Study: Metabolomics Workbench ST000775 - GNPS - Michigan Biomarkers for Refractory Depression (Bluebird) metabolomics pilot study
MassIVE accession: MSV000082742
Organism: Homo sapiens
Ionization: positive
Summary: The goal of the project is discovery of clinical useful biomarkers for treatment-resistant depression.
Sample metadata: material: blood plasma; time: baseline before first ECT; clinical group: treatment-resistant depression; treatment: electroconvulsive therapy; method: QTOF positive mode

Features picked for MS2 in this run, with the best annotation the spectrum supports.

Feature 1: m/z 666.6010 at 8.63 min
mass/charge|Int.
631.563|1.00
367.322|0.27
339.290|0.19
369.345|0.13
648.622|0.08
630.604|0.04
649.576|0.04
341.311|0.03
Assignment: Lipid: DG 18:1_20:1 (C41H76O5, [M+NH4]+).
Peaks: 631.563 C41H75O4+ (H2O + NH3 lost); 367.322 C23H43O3+; 339.290 C21H39O3+

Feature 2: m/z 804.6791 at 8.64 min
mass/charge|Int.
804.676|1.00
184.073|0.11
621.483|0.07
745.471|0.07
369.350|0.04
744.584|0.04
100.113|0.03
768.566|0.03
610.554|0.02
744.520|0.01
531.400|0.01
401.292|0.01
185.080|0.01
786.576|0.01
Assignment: ether phosphatidylcholine; PC O-38:0; C46H94NO7P; [M+H]+. Sum composition; the individual chains are not resolved.
Peaks: 804.676 precursor; 621.483 C34H70O7P+ (C12H25N lost); 369.350 C27H45+; 184.073 C5H15NO4P+; 100.113 C6H14N+

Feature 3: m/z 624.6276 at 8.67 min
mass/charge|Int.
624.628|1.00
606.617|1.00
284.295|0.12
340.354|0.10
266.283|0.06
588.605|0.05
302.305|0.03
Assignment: [M+H]+ of Cer 40:0;O2, C40H81NO3; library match, given at the level the spectrum supports.
Peaks: 624.628 precursor; 606.617 C40H80NO2+ (H2O lost); 588.605 C40H78NO+ (2 H2O lost); 302.305 C18H40NO2+; 284.295 C18H38NO+; 266.283 C18H36N+

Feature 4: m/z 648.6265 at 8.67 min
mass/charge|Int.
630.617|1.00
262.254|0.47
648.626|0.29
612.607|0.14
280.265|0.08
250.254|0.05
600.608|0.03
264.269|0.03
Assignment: C42H82NO3+; most likely C42H81NO3 as [M+H]+. No structure assigned. Estimated probability 0.99.
Peaks: 648.626 precursor; 630.617 C42H80NO2+ (H2O lost); 612.607 C42H78NO+ (2 H2O lost); 280.265 C18H34NO+; 262.254 C18H32N+; 250.254 C17H32N+

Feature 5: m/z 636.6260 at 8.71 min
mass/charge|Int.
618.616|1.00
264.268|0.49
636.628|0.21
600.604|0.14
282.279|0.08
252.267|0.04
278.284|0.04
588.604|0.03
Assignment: Fragments are those of a ceramide. Mass fits Cer 18:1;O2/23:0, C41H81NO3, as [M+H]+.
Peaks: 636.628 precursor; 618.616 C41H80NO2+ (H2O lost); 282.279 C18H36NO+; 264.268 C18H34N+; 252.267 C17H34N+

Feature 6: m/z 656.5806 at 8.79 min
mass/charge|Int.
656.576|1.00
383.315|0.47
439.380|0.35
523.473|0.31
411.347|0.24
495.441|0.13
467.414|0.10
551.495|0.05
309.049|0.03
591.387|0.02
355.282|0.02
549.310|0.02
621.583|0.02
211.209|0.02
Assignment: Lipid: TG 36:0 (C39H74O6, [M+NH4]+).
Peaks: 656.576 precursor; 523.473 C33H63O4+ (C6H15NO2 lost); 495.441 C31H59O4+ (C8H19NO2 lost); 439.380 C27H51O4+; 411.347 C25H47O4+; 383.315 C23H43O4+

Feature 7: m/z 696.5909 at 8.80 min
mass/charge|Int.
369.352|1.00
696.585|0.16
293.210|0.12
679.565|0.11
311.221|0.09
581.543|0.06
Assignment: C45H78NO4+; most likely C45H74O4 as [M+NH4]+. No structure assigned. Class: Steroids and steroid derivatives. Estimated probability 0.99.
Peaks: 679.565 C45H75O4+ (NH3 lost); 369.352 C27H45+; 311.221 C18H31O4+; 293.210 C18H29O3+

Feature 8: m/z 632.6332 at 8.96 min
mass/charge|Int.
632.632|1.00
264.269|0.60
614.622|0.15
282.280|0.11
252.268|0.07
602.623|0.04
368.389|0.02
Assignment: The ion is C42H82NO2+. Class: Sphingolipids. Estimated probability 1.00.
Peaks: 632.632 precursor; 614.622 C42H80NO+ (H2O lost); 602.623 C41H80NO+ (CH2O lost); 282.280 C18H36NO+; 264.269 C18H34N+; 252.268 C17H34N+

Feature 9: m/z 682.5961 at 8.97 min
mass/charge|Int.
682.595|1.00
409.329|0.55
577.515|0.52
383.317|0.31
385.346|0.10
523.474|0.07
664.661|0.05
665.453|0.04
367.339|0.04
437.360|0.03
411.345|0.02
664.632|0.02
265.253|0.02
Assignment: Level 3: TG 38:1 | C41H76O6 | [M+NH4]+.
Peaks: 682.595 precursor; 523.474 C33H63O4+ (C8H17NO2 lost); 411.345 C25H47O4+; 409.329 C25H45O4+; 383.317 C23H43O4+; 367.339 C27H43+

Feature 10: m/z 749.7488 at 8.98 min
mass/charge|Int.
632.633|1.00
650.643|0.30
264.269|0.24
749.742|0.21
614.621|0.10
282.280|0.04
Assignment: [M+NH4]+ of Cer 48:2;O2, C48H93NO3. Estimated probability 0.91.
Peaks: 749.742 precursor; 650.643 C42H84NO3+ (C6H13N lost); 632.633 C42H82NO2+ (C6H15NO lost); 264.269 C18H34N+

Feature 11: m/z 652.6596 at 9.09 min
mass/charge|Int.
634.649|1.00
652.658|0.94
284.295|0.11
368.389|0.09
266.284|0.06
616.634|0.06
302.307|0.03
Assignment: C42H85NO3, seen as [M+H]+: Cer 42:0;O2.
Peaks: 652.658 precursor; 634.649 C42H84NO2+ (H2O lost); 368.389 C24H50NO+; 302.307 C18H40NO2+; 284.295 C18H38NO+; 266.284 C18H36N+

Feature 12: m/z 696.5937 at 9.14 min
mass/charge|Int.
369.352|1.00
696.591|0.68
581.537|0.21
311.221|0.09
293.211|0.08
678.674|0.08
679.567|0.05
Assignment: The ion is C45H78NO4+. Estimated probability 0.96.
Peaks: 696.591 precursor; 679.567 C45H75O4+ (NH3 lost); 369.352 C27H45+; 311.221 C18H31O4+; 293.211 C18H29O3+

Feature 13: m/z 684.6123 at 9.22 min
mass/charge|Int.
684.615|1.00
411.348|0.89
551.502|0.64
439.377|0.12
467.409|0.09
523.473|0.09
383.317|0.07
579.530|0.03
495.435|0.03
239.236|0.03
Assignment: Level 3: TG 38:0 | C41H78O6 | [M+NH4]+.
Peaks: 684.615 precursor; 551.502 C35H67O4+ (C6H15NO2 lost); 523.473 C33H63O4+ (C8H19NO2 lost); 467.409 C29H55O4+; 439.377 C27H51O4+; 411.348 C25H47O4+; 383.317 C23H43O4+

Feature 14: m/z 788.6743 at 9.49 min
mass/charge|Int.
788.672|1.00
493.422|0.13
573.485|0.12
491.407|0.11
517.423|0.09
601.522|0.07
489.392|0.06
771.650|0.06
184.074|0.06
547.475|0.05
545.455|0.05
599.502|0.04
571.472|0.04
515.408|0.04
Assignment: triacylglycerol; TG 46:4; C49H86O6; [M+NH4]+.
Peaks: 788.672 precursor; 771.650 C49H87O6+ (NH3 lost); 601.522 C39H69O4+ (C10H21NO2 lost); 599.502 C39H67O4+ (C10H23NO2 lost); 573.485 C37H65O4+; 571.472 C37H63O4+; 547.475 C35H63O4+; 545.455 C35H61O4+; 517.423 C33H57O4+; 515.408 C33H55O4+; 491.407 C31H55O4+; 489.392 C31H53O4+

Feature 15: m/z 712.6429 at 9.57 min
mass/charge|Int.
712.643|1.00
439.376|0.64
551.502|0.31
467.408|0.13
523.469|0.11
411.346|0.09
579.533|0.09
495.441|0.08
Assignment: Level 3: TG 40:0 | C43H82O6 | [M+NH4]+.
Peaks: 712.643 precursor; 579.533 C37H71O4+ (C6H15NO2 lost); 551.502 C35H67O4+ (C8H19NO2 lost); 495.441 C31H59O4+; 467.408 C29H55O4+; 439.376 C27H51O4+; 411.346 C25H47O4+

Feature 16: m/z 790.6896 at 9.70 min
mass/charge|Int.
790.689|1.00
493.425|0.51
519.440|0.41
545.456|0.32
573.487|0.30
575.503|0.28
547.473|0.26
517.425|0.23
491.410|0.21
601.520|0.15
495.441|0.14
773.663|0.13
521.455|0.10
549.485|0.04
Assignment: triacylglycerol; TG 46:3; C49H88O6; [M+NH4]+. Sum composition; the individual chains are not resolved.
Peaks: 790.689 precursor; 773.663 C49H89O6+ (NH3 lost); 601.520 C39H69O4+ (C10H23NO2 lost); 575.503 C37H67O4+; 573.487 C37H65O4+; 549.485 C35H65O4+; 547.473 C35H63O4+; 545.456 C35H61O4+; 521.455 C33H61O4+; 519.440 C33H59O4+; 517.425 C33H57O4+; 495.441 C31H59O4+; 493.425 C31H57O4+; 491.410 C31H55O4+

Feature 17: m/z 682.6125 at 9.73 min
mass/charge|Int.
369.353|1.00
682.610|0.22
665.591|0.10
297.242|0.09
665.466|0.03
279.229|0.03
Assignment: [M+NH4]+ of CE 18:2;O, C45H76O3. Estimated probability 0.99.
Peaks: 682.610 precursor; 665.591 C45H77O3+ (NH3 lost); 369.353 C27H45+; 297.242 C18H33O3+

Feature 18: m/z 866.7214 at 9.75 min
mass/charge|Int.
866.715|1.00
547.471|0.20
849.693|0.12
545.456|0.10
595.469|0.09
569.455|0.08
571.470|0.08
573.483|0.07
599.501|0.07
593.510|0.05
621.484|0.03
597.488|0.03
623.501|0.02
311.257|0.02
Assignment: triacylglycerol; TG 52:7; C55H92O6; [M+NH4]+.
Peaks: 866.715 precursor; 849.693 C55H93O6+ (NH3 lost); 623.501 C41H67O4+; 599.501 C39H67O4+; 597.488 C39H65O4+; 595.469 C39H63O4+; 571.470 C37H63O4+; 569.455 C37H61O4+; 547.471 C35H63O4+; 545.456 C35H61O4+; 311.257 C19H35O3+

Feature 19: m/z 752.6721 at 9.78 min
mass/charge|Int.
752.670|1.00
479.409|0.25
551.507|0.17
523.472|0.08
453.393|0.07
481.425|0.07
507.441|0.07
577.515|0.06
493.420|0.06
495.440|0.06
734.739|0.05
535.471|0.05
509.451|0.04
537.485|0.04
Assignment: triacylglycerol; TG 43:1; C46H86O6; [M+NH4]+.
Peaks: 752.670 precursor; 551.507 C35H67O4+; 537.485 C34H65O4+; 535.471 C34H63O4+; 523.472 C33H63O4+; 507.441 C32H59O4+; 495.440 C31H59O4+; 481.425 C30H57O4+; 479.409 C30H55O4+; 453.393 C28H53O4+

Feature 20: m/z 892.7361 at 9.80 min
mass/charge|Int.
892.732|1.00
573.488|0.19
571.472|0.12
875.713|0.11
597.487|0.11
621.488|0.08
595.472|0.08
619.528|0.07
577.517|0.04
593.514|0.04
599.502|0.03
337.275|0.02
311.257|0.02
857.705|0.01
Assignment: triacylglycerol; TG 54:8; C57H94O6; [M+NH4]+.
Peaks: 892.732 precursor; 875.713 C57H95O6+ (NH3 lost); 857.705 C57H93O5+ (H2O + NH3 lost); 621.488 C41H65O4+; 619.528 C39H71O5+; 599.502 C39H67O4+; 597.487 C39H65O4+; 595.472 C39H63O4+; 593.514 C37H69O5+; 577.517 C37H69O4+; 573.488 C37H65O4+; 571.472 C37H63O4+; 337.275 C21H37O3+; 311.257 C19H35O3+
